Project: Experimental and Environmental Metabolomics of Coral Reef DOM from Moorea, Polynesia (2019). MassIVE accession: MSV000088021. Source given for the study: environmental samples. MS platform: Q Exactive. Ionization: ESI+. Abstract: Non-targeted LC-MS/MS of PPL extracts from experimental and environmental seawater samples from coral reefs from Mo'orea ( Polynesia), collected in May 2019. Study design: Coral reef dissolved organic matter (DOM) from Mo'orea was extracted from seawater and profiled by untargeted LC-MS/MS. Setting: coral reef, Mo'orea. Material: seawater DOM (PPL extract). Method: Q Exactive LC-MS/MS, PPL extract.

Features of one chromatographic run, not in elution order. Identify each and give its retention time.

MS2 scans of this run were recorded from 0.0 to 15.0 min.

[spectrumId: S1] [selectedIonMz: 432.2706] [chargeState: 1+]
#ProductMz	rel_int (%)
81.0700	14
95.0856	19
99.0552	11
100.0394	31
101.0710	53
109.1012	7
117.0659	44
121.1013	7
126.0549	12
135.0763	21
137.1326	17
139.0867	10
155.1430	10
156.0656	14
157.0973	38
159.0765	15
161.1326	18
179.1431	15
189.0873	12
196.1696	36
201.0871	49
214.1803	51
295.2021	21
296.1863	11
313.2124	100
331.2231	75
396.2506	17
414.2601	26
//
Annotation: Composition C20H38N3O7+; not identified further. (p = 0.91). It comes off at 6.4 min.
Fragment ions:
- 81.0700 C6H9+
- 95.0856 C7H11+
- 99.0552 C4H7N2O+
- 100.0394 C4H6NO2+
- 101.0710 C4H9N2O+
- 109.1012 C8H13+
- 117.0659 C4H9N2O2+
- 121.1013 C9H13+
- 126.0549 C6H8NO2+
- 135.0763 C4H11N2O3+
- 137.1326 C10H17+
- 139.0867 C7H11N2O+
- 155.1430 C10H19O+
- 156.0656 C7H10NO3+
- 157.0973 C7H13N2O2+
- 159.0765 C6H11N2O3+
- 161.1326 C12H17+
- 179.1431 C12H19O+
- 189.0873 C7H13N2O4+
- 196.1696 C12H22NO+
- 201.0871 C8H13N2O4+
- 214.1803 C12H24NO2+
- 295.2021 C16H27N2O3+
- 296.1863 C16H26NO4+
- 313.2124 C16H29N2O4+
- 331.2231 C16H31N2O5+
- 396.2506 C20H34N3O5+ (loss of 2 H2O)
- 414.2601 C20H36N3O6+ (loss of H2O)

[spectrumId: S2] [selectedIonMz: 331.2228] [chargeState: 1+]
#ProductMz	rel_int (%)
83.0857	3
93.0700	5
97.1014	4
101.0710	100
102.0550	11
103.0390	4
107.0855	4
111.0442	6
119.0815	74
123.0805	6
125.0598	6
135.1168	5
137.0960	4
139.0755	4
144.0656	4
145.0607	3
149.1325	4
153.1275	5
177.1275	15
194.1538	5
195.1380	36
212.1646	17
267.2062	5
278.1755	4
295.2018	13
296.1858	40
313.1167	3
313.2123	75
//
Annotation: C16H31N2O5+; most likely C16H30N2O5 as [M+H]+. No structure assigned. (p = 0.95). It comes off at 5.1 min.
Fragment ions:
- 93.0700 C7H9+
- 101.0710 C4H9N2O+
- 102.0550 C4H8NO2+
- 107.0855 C8H11+
- 111.0442 C6H7O2+
- 119.0815 C4H11N2O2+
- 123.0805 C8H11O+
- 125.0598 C7H9O2+
- 135.1168 C10H15+
- 139.0755 C8H11O2+
- 144.0656 C6H10NO3+
- 149.1325 C11H17+
- 153.1275 C10H17O+
- 177.1275 C12H17O+
- 194.1538 C12H20NO+
- 195.1380 C12H19O2+
- 212.1646 C12H22NO2+
- 267.2062 C15H27N2O2+ (loss of CH2O2 + H2O)
- 295.2018 C16H27N2O3+ (loss of 2 H2O)
- 296.1858 C16H26NO4+ (loss of H2O + NH3)
- 313.2123 C16H29N2O4+ (loss of H2O)

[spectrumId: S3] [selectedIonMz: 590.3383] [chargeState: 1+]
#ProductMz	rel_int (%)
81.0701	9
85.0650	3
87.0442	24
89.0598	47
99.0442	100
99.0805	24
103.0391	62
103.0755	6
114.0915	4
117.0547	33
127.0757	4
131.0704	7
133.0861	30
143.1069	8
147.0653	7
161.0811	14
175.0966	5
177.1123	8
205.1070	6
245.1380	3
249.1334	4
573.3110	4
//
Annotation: C25H52NO14+; most likely C25H48O14 as [M+NH4]+. No structure assigned. (p = 0.98). It comes off at 5.7 min.
Fragment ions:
- 81.0701 C6H9+
- 87.0442 C4H7O2+
- 89.0598 C4H9O2+
- 99.0442 C5H7O2+
- 99.0805 C6H11O+
- 103.0391 C4H7O3+
- 103.0755 C5H11O2+
- 117.0547 C5H9O3+
- 127.0757 C7H11O2+
- 131.0704 C6H11O3+
- 133.0861 C6H13O3+
- 143.1069 C8H15O2+
- 147.0653 C6H11O4+
- 161.0811 C7H13O4+
- 175.0966 C8H15O4+
- 177.1123 C8H17O4+
- 205.1070 C9H17O5+
- 249.1334 C11H21O6+

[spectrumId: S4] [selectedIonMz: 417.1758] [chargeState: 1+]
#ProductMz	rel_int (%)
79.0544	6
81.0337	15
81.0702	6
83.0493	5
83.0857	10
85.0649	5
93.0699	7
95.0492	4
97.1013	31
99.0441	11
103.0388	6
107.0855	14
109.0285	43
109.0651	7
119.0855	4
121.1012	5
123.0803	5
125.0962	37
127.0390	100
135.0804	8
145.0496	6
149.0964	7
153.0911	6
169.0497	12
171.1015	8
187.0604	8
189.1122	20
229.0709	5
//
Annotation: C19H29O10+; most likely C19H28O10 as [M+H]+. No structure assigned. (p = 0.78). It comes off at 5.5 min.
Fragment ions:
- 79.0544 C6H7+
- 81.0337 C5H5O+
- 81.0702 C6H9+
- 83.0493 C5H7O+
- 83.0857 C6H11+
- 85.0649 C5H9O+
- 93.0699 C7H9+
- 95.0492 C6H7O+
- 97.1013 C7H13+
- 99.0441 C5H7O2+
- 103.0388 C4H7O3+
- 107.0855 C8H11+
- 109.0285 C6H5O2+
- 109.0651 C7H9O+
- 119.0855 C9H11+
- 121.1012 C9H13+
- 123.0803 C8H11O+
- 125.0962 C8H13O+
- 127.0390 C6H7O3+
- 135.0804 C9H11O+
- 145.0496 C6H9O4+
- 149.0964 C10H13O+
- 153.0911 C9H13O2+
- 169.0497 C8H9O4+
- 171.1015 C9H15O3+
- 187.0604 C8H11O5+
- 189.1122 C9H17O4+
- 229.0709 C10H13O6+

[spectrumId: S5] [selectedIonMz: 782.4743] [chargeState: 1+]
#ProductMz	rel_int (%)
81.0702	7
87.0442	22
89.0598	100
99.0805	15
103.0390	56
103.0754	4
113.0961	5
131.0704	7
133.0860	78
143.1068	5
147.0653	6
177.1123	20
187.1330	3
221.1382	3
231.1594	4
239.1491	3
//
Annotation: C34H72NO18+; most likely C34H68O18 as [M+NH4]+. No structure assigned. (p = 0.96). It comes off at 6.1 min.
Fragment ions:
- 81.0702 C6H9+
- 87.0442 C4H7O2+
- 89.0598 C4H9O2+
- 99.0805 C6H11O+
- 103.0390 C4H7O3+
- 113.0961 C7H13O+
- 131.0704 C6H11O3+
- 133.0860 C6H13O3+
- 143.1068 C8H15O2+
- 147.0653 C6H11O4+
- 177.1123 C8H17O4+
- 231.1594 C12H23O4+

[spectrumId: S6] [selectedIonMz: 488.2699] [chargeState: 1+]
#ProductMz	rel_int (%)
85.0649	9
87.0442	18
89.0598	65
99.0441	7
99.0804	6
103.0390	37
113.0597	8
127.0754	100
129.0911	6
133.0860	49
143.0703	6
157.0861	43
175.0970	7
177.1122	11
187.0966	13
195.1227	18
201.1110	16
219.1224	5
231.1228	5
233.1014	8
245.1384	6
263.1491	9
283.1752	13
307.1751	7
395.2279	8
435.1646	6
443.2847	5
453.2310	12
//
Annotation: C20H42NO12+; most likely C20H38O12 as [M+NH4]+. No structure assigned. (p = 0.93). It comes off at 4.9 min.
Fragment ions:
- 85.0649 C5H9O+
- 87.0442 C4H7O2+
- 89.0598 C4H9O2+
- 99.0441 C5H7O2+
- 99.0804 C6H11O+
- 103.0390 C4H7O3+
- 113.0597 C6H9O2+
- 127.0754 C7H11O2+
- 129.0911 C7H13O2+
- 133.0860 C6H13O3+
- 143.0703 C7H11O3+
- 157.0861 C8H13O3+
- 175.0970 C8H15O4+
- 177.1122 C8H17O4+
- 187.0966 C9H15O4+
- 195.1227 C8H19O5+
- 219.1224 C10H19O5+
- 231.1228 C11H19O5+
- 233.1014 C10H17O6+
- 245.1384 C12H21O5+
- 263.1491 C12H23O6+
- 283.1752 C12H27O7+
- 307.1751 C14H27O7+
- 395.2279 C18H35O9+ (loss of C2H7NO3)

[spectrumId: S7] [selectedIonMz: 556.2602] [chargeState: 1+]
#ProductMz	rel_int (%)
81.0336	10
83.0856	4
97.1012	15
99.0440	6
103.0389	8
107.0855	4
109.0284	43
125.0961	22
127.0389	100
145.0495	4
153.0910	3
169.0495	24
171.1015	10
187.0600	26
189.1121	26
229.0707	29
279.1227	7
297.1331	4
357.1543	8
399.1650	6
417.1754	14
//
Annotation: C23H42NO14+; most likely C23H38O14 as [M+NH4]+. No structure assigned. Class: Saccharolipids. (p = 0.99). It comes off at 5.5 min.
Fragment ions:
- 81.0336 C5H5O+
- 97.1012 C7H13+
- 99.0440 C5H7O2+
- 103.0389 C4H7O3+
- 107.0855 C8H11+
- 109.0284 C6H5O2+
- 125.0961 C8H13O+
- 127.0389 C6H7O3+
- 145.0495 C6H9O4+
- 169.0495 C8H9O4+
- 171.1015 C9H15O3+
- 187.0600 C8H11O5+
- 189.1121 C9H17O4+
- 229.0707 C10H13O6+
- 279.1227 C15H19O5+
- 297.1331 C15H21O6+

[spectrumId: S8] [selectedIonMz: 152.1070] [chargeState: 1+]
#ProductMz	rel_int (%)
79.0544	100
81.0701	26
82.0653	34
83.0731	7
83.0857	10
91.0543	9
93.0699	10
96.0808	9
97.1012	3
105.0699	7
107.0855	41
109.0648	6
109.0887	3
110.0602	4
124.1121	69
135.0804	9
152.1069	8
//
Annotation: Composition C9H14NO+; not identified further. (p = 0.99). It comes off at 4.1 min.
Fragment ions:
- 79.0544 C6H7+ (loss of C3H7NO)
- 81.0701 C6H9+ (loss of C3H5NO)
- 82.0653 C5H8N+ (loss of C4H6O)
- 83.0857 C6H11+ (loss of C3H3NO)
- 91.0543 C7H7+ (loss of C2H7NO)
- 93.0699 C7H9+ (loss of C2H5NO)
- 96.0808 C6H10N+ (loss of C3H4O)
- 105.0699 C8H9+ (loss of CH5NO)
- 107.0855 C8H11+ (loss of CH3NO)
- 109.0648 C7H9O+ (loss of C2H5N)
- 110.0602 C6H8NO+ (loss of C3H6)
- 124.1121 C8H14N+ (loss of CO)
- 135.0804 C9H11O+ (loss of NH3)
- 152.1069 C9H14NO+ precursor

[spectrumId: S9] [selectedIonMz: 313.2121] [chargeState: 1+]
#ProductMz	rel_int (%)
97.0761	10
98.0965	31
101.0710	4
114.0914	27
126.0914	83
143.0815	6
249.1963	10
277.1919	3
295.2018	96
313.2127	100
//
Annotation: Composition C16H29N2O4+; not identified further. (p = 1.00). It comes off at 5.9 min.
Fragment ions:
- 97.0761 C5H9N2+
- 98.0965 C6H12N+
- 101.0710 C4H9N2O+
- 114.0914 C6H12NO+
- 126.0914 C7H12NO+
- 143.0815 C6H11N2O2+
- 249.1963 C15H25N2O+ (loss of CH2O2 + H2O)
- 295.2018 C16H27N2O3+ (loss of H2O)
- 313.2127 C16H29N2O4+ precursor

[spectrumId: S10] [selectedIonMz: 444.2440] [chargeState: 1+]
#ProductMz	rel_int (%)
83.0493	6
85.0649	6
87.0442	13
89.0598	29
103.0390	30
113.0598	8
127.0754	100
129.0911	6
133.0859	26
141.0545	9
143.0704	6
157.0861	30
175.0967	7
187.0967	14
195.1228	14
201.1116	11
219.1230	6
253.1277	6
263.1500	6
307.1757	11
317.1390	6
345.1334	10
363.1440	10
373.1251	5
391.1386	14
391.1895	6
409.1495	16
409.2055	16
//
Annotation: C18H38NO11+; most likely C18H34O11 as [M+NH4]+. No structure assigned. Class: Carboxylic acids and derivatives. (p = 0.97). It comes off at 4.6 min.
Fragment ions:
- 83.0493 C5H7O+
- 85.0649 C5H9O+
- 87.0442 C4H7O2+
- 89.0598 C4H9O2+
- 103.0390 C4H7O3+
- 113.0598 C6H9O2+
- 127.0754 C7H11O2+
- 129.0911 C7H13O2+
- 133.0859 C6H13O3+
- 141.0545 C7H9O3+
- 143.0704 C7H11O3+
- 157.0861 C8H13O3+
- 175.0967 C8H15O4+
- 187.0967 C9H15O4+
- 195.1228 C8H19O5+
- 201.1116 C10H17O4+
- 219.1230 C10H19O5+
- 253.1277 C10H21O7+
- 263.1500 C12H23O6+
- 307.1757 C14H27O7+

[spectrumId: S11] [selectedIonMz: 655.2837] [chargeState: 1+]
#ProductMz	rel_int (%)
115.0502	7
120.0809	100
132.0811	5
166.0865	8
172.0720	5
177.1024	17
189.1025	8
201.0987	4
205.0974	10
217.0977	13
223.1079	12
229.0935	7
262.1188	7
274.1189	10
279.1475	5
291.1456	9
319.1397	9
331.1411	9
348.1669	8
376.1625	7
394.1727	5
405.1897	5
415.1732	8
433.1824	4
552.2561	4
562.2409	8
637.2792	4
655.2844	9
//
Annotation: C30H39N8O9+; most likely C30H38N8O9 as [M+H]+. No structure assigned. Class: Polypeptides. (p = 0.98). It comes off at 4.4 min.
Fragment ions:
- 115.0502 C4H7N2O2+
- 120.0809 C8H10N+
- 132.0811 C9H10N+
- 166.0865 C9H12NO2+
- 172.0720 C6H10N3O3+
- 177.1024 C10H13N2O+
- 189.1025 C11H13N2O+
- 205.0974 C11H13N2O2+
- 217.0977 C12H13N2O2+
- 223.1079 C11H15N2O3+
- 229.0935 C8H13N4O4+
- 262.1188 C13H16N3O3+
- 274.1189 C14H16N3O3+
- 291.1456 C14H19N4O3+
- 348.1669 C16H22N5O4+
- 376.1625 C17H22N5O5+
- 394.1727 C17H24N5O6+
- 415.1732 C19H23N6O5+
- 552.2561 C27H34N7O6+
- 562.2409 C28H32N7O6+ (loss of C2H7NO3)
- 655.2844 C30H39N8O9+ precursor

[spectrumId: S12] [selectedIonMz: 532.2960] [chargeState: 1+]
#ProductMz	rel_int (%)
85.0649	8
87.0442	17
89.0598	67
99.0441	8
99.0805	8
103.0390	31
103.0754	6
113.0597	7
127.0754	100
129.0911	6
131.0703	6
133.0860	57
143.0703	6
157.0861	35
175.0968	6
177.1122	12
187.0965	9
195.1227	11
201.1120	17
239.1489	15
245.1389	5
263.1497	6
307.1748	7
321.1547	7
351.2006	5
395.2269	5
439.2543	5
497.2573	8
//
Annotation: C22H46NO13+; most likely C22H42O13 as [M+NH4]+. No structure assigned. Class: Carboxylic acids and derivatives. (p = 0.98). It comes off at 5.1 min.
Fragment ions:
- 85.0649 C5H9O+
- 87.0442 C4H7O2+
- 89.0598 C4H9O2+
- 99.0441 C5H7O2+
- 99.0805 C6H11O+
- 103.0390 C4H7O3+
- 103.0754 C5H11O2+
- 113.0597 C6H9O2+
- 127.0754 C7H11O2+
- 129.0911 C7H13O2+
- 131.0703 C6H11O3+
- 133.0860 C6H13O3+
- 143.0703 C7H11O3+
- 157.0861 C8H13O3+
- 175.0968 C8H15O4+
- 177.1122 C8H17O4+
- 187.0965 C9H15O4+
- 195.1227 C8H19O5+
- 201.1120 C10H17O4+
- 239.1489 C10H23O6+
- 245.1389 C12H21O5+
- 263.1497 C12H23O6+
- 307.1748 C14H27O7+
- 351.2006 C16H31O8+
- 395.2269 C18H35O9+
- 439.2543 C20H39O10+ (loss of C2H7NO3)

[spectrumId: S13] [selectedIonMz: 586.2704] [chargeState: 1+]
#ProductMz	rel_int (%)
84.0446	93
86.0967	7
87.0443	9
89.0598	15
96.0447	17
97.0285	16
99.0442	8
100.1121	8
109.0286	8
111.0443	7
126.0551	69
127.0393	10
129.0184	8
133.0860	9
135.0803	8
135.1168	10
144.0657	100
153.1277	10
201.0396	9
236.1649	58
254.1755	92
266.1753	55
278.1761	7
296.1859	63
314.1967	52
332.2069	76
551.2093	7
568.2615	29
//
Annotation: Composition C24H44NO15+; not identified further. Class: Organooxygen compounds. (p = 0.97). It comes off at 5.8 min.
Fragment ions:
- 84.0446 C4H6NO+
- 86.0967 C5H12N+
- 87.0443 C4H7O2+
- 89.0598 C4H9O2+
- 96.0447 C5H6NO+
- 97.0285 C5H5O2+
- 99.0442 C5H7O2+
- 100.1121 C6H14N+
- 109.0286 C6H5O2+
- 111.0443 C6H7O2+
- 126.0551 C6H8NO2+
- 127.0393 C6H7O3+
- 129.0184 C5H5O4+
- 133.0860 C6H13O3+
- 135.0803 C9H11O+
- 135.1168 C10H15+
- 144.0657 C6H10NO3+
- 153.1277 C10H17O+
- 201.0396 C8H9O6+
- 236.1649 C14H22NO2+
- 254.1755 C14H24NO3+
- 266.1753 C15H24NO3+
- 278.1761 C16H24NO3+
- 296.1859 C16H26NO4+
- 314.1967 C16H28NO5+
- 332.2069 C16H30NO6+
- 568.2615 C24H42NO14+ (loss of H2O)

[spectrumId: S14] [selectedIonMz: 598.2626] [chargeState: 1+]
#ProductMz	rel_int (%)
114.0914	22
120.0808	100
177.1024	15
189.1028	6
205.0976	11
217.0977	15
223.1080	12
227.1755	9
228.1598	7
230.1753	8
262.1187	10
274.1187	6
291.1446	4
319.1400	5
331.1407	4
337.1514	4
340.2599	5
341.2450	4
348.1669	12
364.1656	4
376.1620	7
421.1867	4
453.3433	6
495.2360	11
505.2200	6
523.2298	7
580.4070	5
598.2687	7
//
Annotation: C28H36N7O8+; most likely C28H35N7O8 as [M+H]+. No structure assigned. Class: Polypeptides. (p = 0.91). It comes off at 4.7 min.
Fragment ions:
- 114.0914 C6H12NO+
- 120.0808 C8H10N+
- 177.1024 C10H13N2O+
- 189.1028 C11H13N2O+
- 205.0976 C11H13N2O2+
- 217.0977 C12H13N2O2+
- 223.1080 C11H15N2O3+
- 227.1755 C12H23N2O2+
- 228.1598 C12H22NO3+
- 230.1753 C12H24NO3+
- 262.1187 C13H16N3O3+
- 274.1187 C14H16N3O3+
- 319.1400 C15H19N4O4+
- 331.1407 C16H19N4O4+
- 337.1514 C15H21N4O5+
- 341.2450 C19H29N6+
- 348.1669 C16H22N5O4+
- 364.1656 C21H22N3O3+
- 376.1620 C17H22N5O5+
- 495.2360 C25H31N6O5+
- 505.2200 C26H29N6O5+ (loss of C2H7NO3)
- 523.2298 C26H31N6O6+ (loss of C2H5NO2)
- 598.2687 C28H36N7O8+ precursor

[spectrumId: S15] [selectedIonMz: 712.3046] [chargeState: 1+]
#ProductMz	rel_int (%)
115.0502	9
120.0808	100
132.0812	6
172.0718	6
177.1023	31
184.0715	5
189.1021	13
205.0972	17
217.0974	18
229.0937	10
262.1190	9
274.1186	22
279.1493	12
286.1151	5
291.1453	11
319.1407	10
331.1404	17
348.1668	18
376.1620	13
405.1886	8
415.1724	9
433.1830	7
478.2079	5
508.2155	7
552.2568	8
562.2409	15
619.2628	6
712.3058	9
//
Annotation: C32H42N9O10+; most likely C32H41N9O10 as [M+H]+. No structure assigned. Class: Polypeptides. (p = 0.96). It comes off at 4.2 min.
Fragment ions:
- 115.0502 C4H7N2O2+
- 120.0808 C8H10N+
- 132.0812 C9H10N+
- 172.0718 C6H10N3O3+
- 177.1023 C10H13N2O+
- 184.0715 C7H10N3O3+
- 189.1021 C11H13N2O+
- 205.0972 C11H13N2O2+
- 217.0974 C12H13N2O2+
- 262.1190 C13H16N3O3+
- 274.1186 C14H16N3O3+
- 279.1493 C18H19N2O+
- 291.1453 C14H19N4O3+
- 331.1404 C16H19N4O4+
- 348.1668 C16H22N5O4+
- 405.1886 C18H25N6O5+
- 508.2155 C21H30N7O8+
- 619.2628 C30H35N8O7+ (loss of C2H7NO3)
- 712.3058 C32H42N9O10+ precursor

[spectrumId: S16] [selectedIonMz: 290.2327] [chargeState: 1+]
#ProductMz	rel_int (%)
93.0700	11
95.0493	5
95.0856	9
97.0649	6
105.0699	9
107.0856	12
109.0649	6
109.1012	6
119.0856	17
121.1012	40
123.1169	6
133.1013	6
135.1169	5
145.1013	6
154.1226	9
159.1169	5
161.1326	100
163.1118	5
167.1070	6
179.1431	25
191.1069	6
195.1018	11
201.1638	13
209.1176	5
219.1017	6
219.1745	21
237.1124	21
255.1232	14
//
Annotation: C15H32NO4+; most likely C15H28O4 as [M+NH4]+. No structure assigned. (p = 0.91). It comes off at 4.4 min.
Fragment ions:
- 93.0700 C7H9+
- 95.0493 C6H7O+
- 95.0856 C7H11+
- 97.0649 C6H9O+
- 105.0699 C8H9+
- 107.0856 C8H11+
- 109.0649 C7H9O+
- 109.1012 C8H13+
- 119.0856 C9H11+
- 121.1012 C9H13+
- 123.1169 C9H15+
- 133.1013 C10H13+
- 135.1169 C10H15+
- 145.1013 C11H13+
- 154.1226 C9H16NO+
- 159.1169 C12H15+
- 161.1326 C12H17+
- 179.1431 C12H19O+
- 201.1638 C15H21+ (loss of H11NO4)
- 219.1745 C15H23O+ (loss of H9NO3)

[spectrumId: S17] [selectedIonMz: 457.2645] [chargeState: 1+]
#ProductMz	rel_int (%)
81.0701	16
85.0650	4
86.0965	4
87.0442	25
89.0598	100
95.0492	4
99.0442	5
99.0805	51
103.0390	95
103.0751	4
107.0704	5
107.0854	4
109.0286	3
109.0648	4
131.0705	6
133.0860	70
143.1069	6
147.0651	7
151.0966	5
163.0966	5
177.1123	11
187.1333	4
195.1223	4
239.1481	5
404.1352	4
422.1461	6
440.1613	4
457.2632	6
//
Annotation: C20H41O11+; most likely C20H40O11 as [M+H]+. No structure assigned. Class: Carboxylic acids and derivatives. (p = 0.96). It comes off at 5.0 min.
Fragment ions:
- 81.0701 C6H9+
- 87.0442 C4H7O2+
- 89.0598 C4H9O2+
- 99.0442 C5H7O2+
- 99.0805 C6H11O+
- 103.0390 C4H7O3+
- 103.0751 C5H11O2+
- 107.0704 C4H11O3+
- 131.0705 C6H11O3+
- 133.0860 C6H13O3+
- 143.1069 C8H15O2+
- 147.0651 C6H11O4+
- 151.0966 C6H15O4+
- 163.0966 C7H15O4+
- 177.1123 C8H17O4+
- 195.1223 C8H19O5+
- 239.1481 C10H23O6+
- 457.2632 C20H41O11+ precursor

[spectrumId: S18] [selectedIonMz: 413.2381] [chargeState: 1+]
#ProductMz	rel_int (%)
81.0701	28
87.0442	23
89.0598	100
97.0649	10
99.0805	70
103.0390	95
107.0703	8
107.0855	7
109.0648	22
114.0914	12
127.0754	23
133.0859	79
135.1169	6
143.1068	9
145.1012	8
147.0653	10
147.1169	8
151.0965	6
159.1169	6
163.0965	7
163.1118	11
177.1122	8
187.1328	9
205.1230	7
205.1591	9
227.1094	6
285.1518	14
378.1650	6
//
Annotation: Composition C18H37O10+; not identified further. (p = 0.98). It comes off at 4.9 min.
Fragment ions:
- 81.0701 C6H9+
- 87.0442 C4H7O2+
- 89.0598 C4H9O2+
- 97.0649 C6H9O+
- 99.0805 C6H11O+
- 103.0390 C4H7O3+
- 107.0703 C4H11O3+
- 107.0855 C8H11+
- 109.0648 C7H9O+
- 127.0754 C7H11O2+
- 133.0859 C6H13O3+
- 135.1169 C10H15+
- 143.1068 C8H15O2+
- 145.1012 C11H13+
- 147.0653 C6H11O4+
- 147.1169 C11H15+
- 151.0965 C6H15O4+
- 159.1169 C12H15+
- 163.0965 C7H15O4+
- 163.1118 C11H15O+
- 177.1122 C8H17O4+
- 187.1328 C10H19O3+
- 205.1230 C13H17O2+
- 205.1591 C14H21O+

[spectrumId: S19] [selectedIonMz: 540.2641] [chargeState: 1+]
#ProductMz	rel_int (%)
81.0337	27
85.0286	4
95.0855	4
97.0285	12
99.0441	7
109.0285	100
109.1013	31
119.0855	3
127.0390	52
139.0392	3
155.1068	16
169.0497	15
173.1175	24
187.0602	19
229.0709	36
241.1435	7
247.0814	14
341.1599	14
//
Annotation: C23H42NO13+; most likely C23H38O13 as [M+NH4]+. No structure assigned. (p = 1.00). It comes off at 6.3 min.
Fragment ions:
- 81.0337 C5H5O+
- 85.0286 C4H5O2+
- 97.0285 C5H5O2+
- 99.0441 C5H7O2+
- 109.0285 C6H5O2+
- 109.1013 C8H13+
- 127.0390 C6H7O3+
- 155.1068 C9H15O2+
- 169.0497 C8H9O4+
- 173.1175 C9H17O3+
- 187.0602 C8H11O5+
- 229.0709 C10H13O6+
- 241.1435 C13H21O4+
- 247.0814 C10H15O7+
